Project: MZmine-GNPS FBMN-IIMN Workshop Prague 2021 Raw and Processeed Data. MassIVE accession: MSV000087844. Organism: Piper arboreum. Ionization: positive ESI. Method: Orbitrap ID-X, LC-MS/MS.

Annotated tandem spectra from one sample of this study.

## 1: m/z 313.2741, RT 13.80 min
67.0543[45] C5H7+ | 69.0700[38] C5H9+
71.0856[100] C5H11+ | 73.0648[3]
79.0542[5] C6H7+ | 81.0700[66] C6H9+
83.0856[36] C6H11+ | 85.0649[3]
85.1013[51] C6H13+ | 87.9163[2]
89.0599[14] | 93.0700[4] C7H9+
95.0857[84] C7H11+ | 97.1013[14] C7H13+
103.0756[9] C5H11O2+ | 109.1015[42] C8H13+
123.1175[9] | 137.1334[3]
155.9356[2] | 169.9892[2]
184.2110[2] | 210.8499[2]
Result: The ion is C19H37O3+. Class: Glycerolipids.

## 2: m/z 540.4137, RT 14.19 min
73.0643[1] | 87.0436[36] C4H7O2+
89.0592[91] C4H9O2+ | 103.0385[100] C4H7O3+
103.0749[7] C5H11O2+ | 107.0701[2]
121.0856[3] | 131.0698[12] C6H11O3+
133.0856[58] C6H13O3+ | 147.0648[7] C6H11O4+
163.0964[2] | 175.0962[7] C8H15O4+
177.1118[5] C8H17O4+ | 197.1901[2]
207.1221[3] | 209.1369[2]
351.9951[2]
Result: C27H58NO9+; most likely C27H54O9 as [M+NH4]+. No structure assigned. Class: Carboxylic acids and derivatives.
Structure candidates for C27H54O9 [M+NH4]+, most likely first: 13% CCCCCCCCCCCCCOCCOCCOCCOCCOCCOCCOCC(=O)O; 87% none of these

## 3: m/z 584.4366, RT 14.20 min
87.0436[24] C4H7O2+ | 89.0593[100] C4H9O2+
95.0853[4] C7H11+ | 103.0386[62] C4H7O3+
103.0752[5] C5H11O2+ | 109.1011[4]
119.0860[5] C9H11+ | 131.0701[8] C6H11O3+
133.0856[50] C6H13O3+ | 147.0656[4] C6H11O4+
163.0963[4] C7H15O4+ | 175.0970[3]
177.1116[7] C8H17O4+ | 232.8784[3]
237.2812[3] | 258.8425[3]
395.1533[2] | 420.8915[3]
Result: C29H62NO10+; most likely C29H58O10 as [M+NH4]+. No structure assigned.
Structure candidates for C29H58O10 [M+NH4]+, most likely first: 24% CCCCCCCCCCCCCOCCOCCOCCOCCOCCOCCOCCOCC(=O)O; 76% none of these

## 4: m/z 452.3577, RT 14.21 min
71.0852[2] | 72.0803[2]
87.0437[41] C4H7O2+ | 89.0594[100] C4H9O2+
98.0598[6] | 103.0386[92] C4H7O3+
103.0749[13] C5H11O2+ | 121.0856[21] C5H13O3+
131.0700[28] C6H11O3+ | 133.0641[2]
133.0857[52] C6H13O3+ | 147.0654[4]
151.0962[3] | 155.0697[2]
163.0965[5] C7H15O4+ | 177.1127[2]
195.1228[2] | 197.1901[2]
207.1227[13] C9H19O5+ | 235.1180[2]
239.1492[3] | 246.1848[2]
Result: C23H50NO7+; most likely C23H46O7 as [M+NH4]+. No structure assigned. Class: Carboxylic acids and derivatives.
Structure candidates for C23H46O7 [M+NH4]+, most likely first: 30% CCCCCCCCCCCCCOCCOCCOCCOCCOCC(=O)O; 18% CCCCCCCCCCCCCOC(=O)COCCOCCOCCOCCO; 52% none of these

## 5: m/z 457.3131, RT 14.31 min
217.1037[8] C8H18NaO5+ | 275.1100[100] C10H20NaO7+
359.9509[2] | 399.3074[15]
457.3135[56] C23H46NaO7+ precursor
Result: C23H46NaO7+; most likely C23H46O7 as [M+Na]+. No structure assigned.
Structure candidates for C23H46O7 [M+Na]+, most likely first: 26% CCCCCCCCCCCCCOCCOCCOCCOCCOCC(=O)O; 74% none of these

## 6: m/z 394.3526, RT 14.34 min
71.0854[2] | 87.0439[1]
89.0596[100] | 107.0702[3]
133.0858[32] | 151.0964[6] C6H15O4+
177.1122[3] | 195.1226[13] C8H19O5+
Result: C21H48NO5+; most likely C21H44O5 as [M+NH4]+. No structure assigned. Class: Organooxygen compounds.
Structure candidates for C21H44O5 [M+NH4]+, most likely first: 13% 2-[2-[2-(2-tridecoxyethoxy)ethoxy]ethoxy]ethanol, CCCCCCCCCCCCCOCCOCCOCCOCCO; 6% 2-[2-[2-(2-tridecan-7-yloxyethoxy)ethoxy]ethoxy]ethanol, CCCCCCC(CCCCCC)OCCOCCOCCOCCO; 4% CCCCCCCCCCCC(C)OCCOCCOCCOCCO (in silico); 77% none of these

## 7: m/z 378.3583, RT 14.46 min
89.0592[100] | 90.0627[14]
107.0697[2] | 133.0856[14]
134.0887[5] | 151.0959[12] C6H15O4+
183.8682[2] | 195.1230[2]
Result: C21H48NO4+; most likely C21H44O4 as [M+NH4]+. No structure assigned. Class: Organooxygen compounds.
Structure candidates for C21H44O4 [M+NH4]+, most likely first: 48% 2-[2-(2-pentadecoxyethoxy)ethoxy]ethanol, CCCCCCCCCCCCCCCOCCOCCOCCO; 52% none of these

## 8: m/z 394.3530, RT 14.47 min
71.0854[2] | 85.1009[1]
87.0439[1] | 89.0595[100]
107.0700[3] | 133.0857[32]
151.0962[6] C6H15O4+ | 177.1120[3]
195.1224[12] C8H19O5+
Result: C21H48NO5+; most likely C21H44O5 as [M+NH4]+. No structure assigned.
Structure candidates for C21H44O5 [M+NH4]+, most likely first: 13% 2-[2-[2-(2-tridecoxyethoxy)ethoxy]ethoxy]ethanol, CCCCCCCCCCCCCOCCOCCOCCOCCO; 6% 2-[2-[2-(2-tridecan-7-yloxyethoxy)ethoxy]ethoxy]ethanol, CCCCCCC(CCCCCC)OCCOCCOCCOCCO; 4% CCCCCCCCCCCC(C)OCCOCCOCCOCCO (in silico); 77% none of these

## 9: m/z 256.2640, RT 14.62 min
55.0540[15] C4H7+ | 57.0333[3]
57.0696[78] C4H9+ | 60.0441[5]
67.0539[3] C5H7+ | 69.0695[14] C5H9+
71.0489[3] C4H7O+ | 71.0851[16] C5H11+
74.0596[30] C3H8NO+ | 81.0695[4] C6H9+
83.0851[9] C6H11+ | 85.1010[3] C6H13+
86.0596[4] C4H8NO+ | 88.0752[100] C4H10NO+
95.0851[6] C7H11+ | 97.1007[6] C7H13+
100.0752[6] C5H10NO+ | 102.0909[58] C5H12NO+
116.1066[16] C6H14NO+ | 130.1221[5] C7H16NO+
186.1847[3] | 256.2633[47] C16H34NO+ precursor
Result: [M+H]+, C16H33NO, CCCCCCCCCCCCCCCC(N)=O, Palmitamide [level 2] Chain isomers are possible. Belongs to Fatty Acyls.

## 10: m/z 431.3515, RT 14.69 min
67.0541[2] | 69.0697[10] C5H9+
81.0697[4] C6H9+ | 83.0853[5] C6H11+
95.0853[7] C7H11+ | 97.1009[3]
109.1008[3] | 123.0804[4]
135.0804[4] | 149.0957[3]
151.0752[100] C9H11O2+ | 159.0801[2]
163.0751[2] | 165.0911[4] C10H13O2+
167.0703[10] C9H11O3+ | 177.0910[39] C11H13O2+
187.1114[2] | 189.0909[9] C12H13O2+
191.1065[32] C12H15O2+ | 203.1062[5] C13H15O2+
205.1222[20] C13H17O2+ | 219.1376[2]
Result: The ion is C28H47O3+. Class: Prenol lipids.

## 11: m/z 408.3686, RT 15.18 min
71.0852[2] | 87.0436[2]
89.0592[100] | 107.0698[3]
133.0856[35] | 151.0962[7] C6H15O4+
177.1120[4] | 195.1225[15] C8H19O5+
Result: C22H50NO5+; most likely C22H46O5 as [M+NH4]+. No structure assigned. Class: Organooxygen compounds.
Structure candidates for C22H46O5 [M+NH4]+, most likely first: 58% 2-[2-[2-(2-tetradecoxyethoxy)ethoxy]ethoxy]ethanol, CCCCCCCCCCCCCCOCCOCCOCCOCCO; 42% none of these

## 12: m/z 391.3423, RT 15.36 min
71.0857[8] C5H11+ | 85.1011[4]
87.0443[2] | 89.0599[100]
107.0707[3] | 107.9970[2]
133.0864[24] | 138.8618[2]
149.0240[23] | 151.0965[3]
152.1376[2] | 177.1132[3]
195.1242[6] | 285.2439[2]
321.9054[2] | 377.6533[2]
Result: The ion is C22H47O5+. Another ion of the same compound would help confirm this.

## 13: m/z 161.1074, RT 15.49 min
78.9124[3] | 78.9301[10]
146.0835[100] C9H10N2+• | 161.1070[54] C10H13N2+ precursor
Result: C10H13N2+; most likely C10H12N2 as [M+H]+. No structure assigned.
Structure candidates for C10H12N2 [M+H]+, most likely first: 7% N,6-dimethyl-1H-indol-2-amine, CNc1cc2ccc(C)cc2[nH]1; 3% 3,4-dimethyl-1H-indol-7-amine, Cc1ccc(N)c2[nH]cc(C)c12; 90% none of these

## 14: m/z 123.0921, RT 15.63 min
53.0383[2] C4H5+ (C3H6N2 lost) | 54.0338[1] C3H4N+ (C4H7N lost)
55.0288[1] | 55.0540[6] C4H7+ (C3H4N2 lost)
65.0384[2] | 67.0413[5]
67.0540[1] | 79.0538[4]
80.0491[2] C5H6N+ (C2H5N lost) | 80.0572[8]
81.0695[2] | 82.0647[31] C5H8N+ (C2H3N lost)
106.0649[1] | 107.0681[2]
108.0678[3] | 108.0760[2]
123.0912[100] C7H11N2+ precursor
Result: [M+H]+ of C7H10N2. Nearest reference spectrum 2,3,5-Trimethylpyrazine, Cc1cnc(C)c(C)n1; the fit is partial, so an isomer is as likely. Belongs to Organoheterocyclic compounds / Diazines.

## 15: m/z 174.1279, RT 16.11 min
57.0696[14] C4H9+ | 68.0086[4]
79.0541[8] C6H7+ (C6H9N lost) | 91.0537[23] C7H7+ (C5H9N lost)
102.8804[5] | 106.0647[26] C7H8N+ (C5H8 lost)
117.0568[15] C8H7N+• | 118.0647[59] C8H8N+ (C4H8 lost)
130.0645[18] C9H8N+ (C3H8 lost) | 131.0723[11] C9H9N+•
132.0804[100] C9H10N+ (C3H6 lost) | 144.0803[35] C10H10N+ (C2H6 lost)
145.0882[28] C10H11N+• | 146.0959[6] C10H12N+ (C2H4 lost)
158.0960[22] C11H12N+ (CH4 lost) | 159.1040[25] C11H13N+•
174.1273[25] C12H16N+ precursor
Result: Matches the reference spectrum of 2,2,4-Trimethyl-1,2-dihydroquinoline. Formula C12H15N, ion [M+H]+, structure CC1=CC(C)(C)Nc2ccccc21. Stereochemistry is not determined. (Quinolines and derivatives)

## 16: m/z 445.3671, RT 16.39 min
67.0541[2] | 69.0697[13] C5H9+
81.0696[5] C6H9+ | 83.0853[7] C6H11+
95.0854[6] C7H11+ | 97.1010[4] C7H13+
109.1010[3] | 137.0960[4] C9H13O+
139.0752[2] | 149.0960[7] C10H13O+
163.1117[11] C11H15O+ | 165.0910[100] C10H13O2+
175.1119[5] C12H15O+ | 177.0912[9] C11H13O2+
189.0913[3] | 189.1274[2]
191.1066[9] C12H15O2+ | 199.1113[3]
201.1281[3] | 203.1071[5]
205.1225[9] C13H17O2+ | 219.1380[4]
Result: The ion is C29H49O3+. Class: Prenol lipids.

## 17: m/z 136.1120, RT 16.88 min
55.0541[3] C4H7+ (C5H7N lost) | 67.0539[11] C5H7+ (C4H7N lost)
68.0491[2] | 73.0136[1]
91.0539[2] | 93.0697[3] C7H9+ (C2H5N lost)
94.0646[2] | 109.0760[3]
120.0807[4] C8H10N+ (CH4 lost) | 121.0882[58] C8H11N+•
136.1117[100] C9H14N+ precursor
Result: The ion is C9H14N+.

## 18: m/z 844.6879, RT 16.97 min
91.0541[5] C7H7+ | 93.0695[3]
95.0852[12] C7H11+ | 105.0697[4]
109.1009[6] C8H13+ | 119.0853[9] C9H11+
121.1008[7] C9H13+ | 133.1010[7] C10H13+
135.1167[5] C10H15+ | 147.1164[4] C11H15+
161.1324[4] | 245.2267[15]
250.2529[8] C17H32N+ | 262.2528[100] C18H32N+
263.2371[13] C18H31O+ | 280.2640[77]
298.2745[37] | 316.2853[4]
384.3838[5] C24H50NO2+ | 628.6038[4]
646.6135[16] C42H80NO3+ | 664.6240[26] C42H82NO4+
Result: C48H94NO10+; most likely C48H93NO10 as [M+H]+. No structure assigned.

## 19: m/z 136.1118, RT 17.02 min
55.0543[3] C4H7+ (C5H7N lost) | 67.0543[11] C5H7+ (C4H7N lost)
82.0124[1] | 91.0546[3] C7H7+ (C2H7N lost)
93.0701[3] C7H9+ (C2H5N lost) | 108.0806[1]
109.0758[2] | 120.0811[3] C8H10N+ (CH4 lost)
121.0890[47] C8H11N+• | 136.1126[100] C9H14N+ precursor
Result: The ion is C9H14N+.

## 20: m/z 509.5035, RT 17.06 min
130.8849[2] | 181.9355[2]
248.7990[2] | 253.2637[15] C16H33N2+
254.2171[4] | 254.2474[97] C16H32NO+
254.2709[2] | 271.2746[7] C16H35N2O+
281.2955[17] | 282.2425[3]
282.2791[100] C18H36NO+ | 299.3058[6] C18H39N2O+
344.9015[2]
Result: C32H65N2O2+; most likely C32H64N2O2 as [M+H]+. No structure assigned.
Structure candidates for C32H64N2O2 [M+H]+, most likely first: 50% N-[2-(tetradecanoylamino)ethyl]hexadecanamide, CCCCCCCCCCCCCCCC(=O)NCCNC(=O)CCCCCCCCCCCCC; 50% none of these

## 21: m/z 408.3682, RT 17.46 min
71.0851[3] | 73.0280[2]
80.9181[2] | 81.0686[2]
87.0437[5] C4H7O2+ | 89.0593[100]
95.0853[3] | 107.0706[3]
123.1163[2] | 127.9927[2]
133.0856[37] | 151.0959[6] C6H15O4+
195.1223[17] C8H19O5+ | 197.1895[3]
275.3261[2] | 290.0827[2]
Result: C22H50NO5+; most likely C22H46O5 as [M+NH4]+. No structure assigned. Class: Organooxygen compounds.
Structure candidates for C22H46O5 [M+NH4]+, most likely first: 58% 2-[2-[2-(2-tetradecoxyethoxy)ethoxy]ethoxy]ethanol, CCCCCCCCCCCCCCOCCOCCOCCOCCO; 42% none of these

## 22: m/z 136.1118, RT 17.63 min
50.9897[1] | 55.0540[2] C4H7+ (C5H7N lost)
67.0539[12] C5H7+ (C4H7N lost) | 79.0544[1]
91.0538[3] C7H7+ (C2H7N lost) | 93.0568[1]
93.0695[3] C7H9+ (C2H5N lost) | 95.0489[2]
95.0853[2] | 109.0755[2]
116.1390[1] | 120.0806[3] C8H10N+ (CH4 lost)
121.0882[50] C8H11N+• | 136.1117[100] C9H14N+ precursor
Result: The ion is C9H14N+.

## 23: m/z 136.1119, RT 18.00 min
55.0542[3] C4H7+ (C5H7N lost) | 62.0384[1]
67.0539[12] C5H7+ (C4H7N lost) | 91.0539[2]
93.0697[3] C7H9+ (C2H5N lost) | 95.0488[2]
95.0852[2] | 109.0757[2]
120.0807[5] C8H10N+ (CH4 lost) | 121.0883[52] C8H11N+•
136.1118[100] C9H14N+ precursor
Result: The ion is C9H14N+.

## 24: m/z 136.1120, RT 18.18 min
53.0387[1] | 55.0543[3] C4H7+ (C5H7N lost)
67.0543[15] C5H7+ (C4H7N lost) | 77.0384[1]
78.9870[1] | 79.0545[1]
91.0543[2] C7H7+ (C2H7N lost) | 93.0701[3] C7H9+ (C2H5N lost)
94.0655[1] C6H8N+ (C3H6 lost) | 95.0493[1]
95.0859[2] C7H11+ (C2H3N lost) | 106.0655[1]
120.0813[3] C8H10N+ (CH4 lost) | 121.0890[29] C8H11N+•
134.0970[1] | 136.1126[100] C9H14N+ precursor
Result: The ion is C9H14N+.

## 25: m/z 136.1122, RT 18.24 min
55.0540[3] C4H7+ (C5H7N lost) | 65.0385[1]
67.0538[12] C5H7+ (C4H7N lost) | 68.0493[1]
79.0540[1] | 91.0538[2] C7H7+ (C2H7N lost)
93.0695[3] C7H9+ (C2H5N lost) | 95.0489[1]
95.0851[2] C7H11+ (C2H3N lost) | 106.0646[1]
107.0723[1] | 108.0807[1]
109.0103[1] | 109.0748[1]
120.0805[3] C8H10N+ (CH4 lost) | 121.0881[46] C8H11N+•
134.0957[1] | 136.1116[100] C9H14N+ precursor
Result: The ion is C9H14N+.

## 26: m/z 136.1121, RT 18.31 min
55.0540[3] C4H7+ (C5H7N lost) | 67.0538[12] C5H7+ (C4H7N lost)
68.0492[2] | 79.0539[1]
91.0537[3] C7H7+ (C2H7N lost) | 93.0570[1]
93.0697[3] C7H9+ (C2H5N lost) | 94.0651[1]
95.0489[1] | 95.0855[1]
106.0648[1] | 109.0102[1]
109.0754[3] | 120.0802[4] C8H10N+ (CH4 lost)
121.0621[1] | 121.0882[54] C8H11N+•
134.0959[1] | 136.1117[100] C9H14N+ precursor
Result: The ion is C9H14N+.

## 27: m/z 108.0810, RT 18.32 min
65.0387[14] C5H5+ (C2H5N lost) | 67.0543[22] C5H7+ (C2H3N lost)
79.0543[1] C6H7+ (CH3N lost) | 80.0496[1] C5H6N+ (C2H4 lost)
92.0498[4] C6H6N+ (CH4 lost) | 93.0574[6] C6H7N+•
108.0811[100] C7H10N+ precursor
Result: The ion is C7H10N+. Class: Pyridines and derivatives.

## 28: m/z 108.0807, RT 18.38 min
65.0382[12] C5H5+ (C2H5N lost) | 67.0539[23] C5H7+ (C2H3N lost)
74.0460[1] | 78.0033[1]
79.0538[1] C6H7+ (CH3N lost) | 80.0492[1] C5H6N+ (C2H4 lost)
91.0540[1] | 92.0492[3] C6H6N+ (CH4 lost)
93.0568[6] C6H7N+• | 108.0803[100] C7H10N+ precursor
Result: The ion is C7H10N+. Class: Pyridines and derivatives.
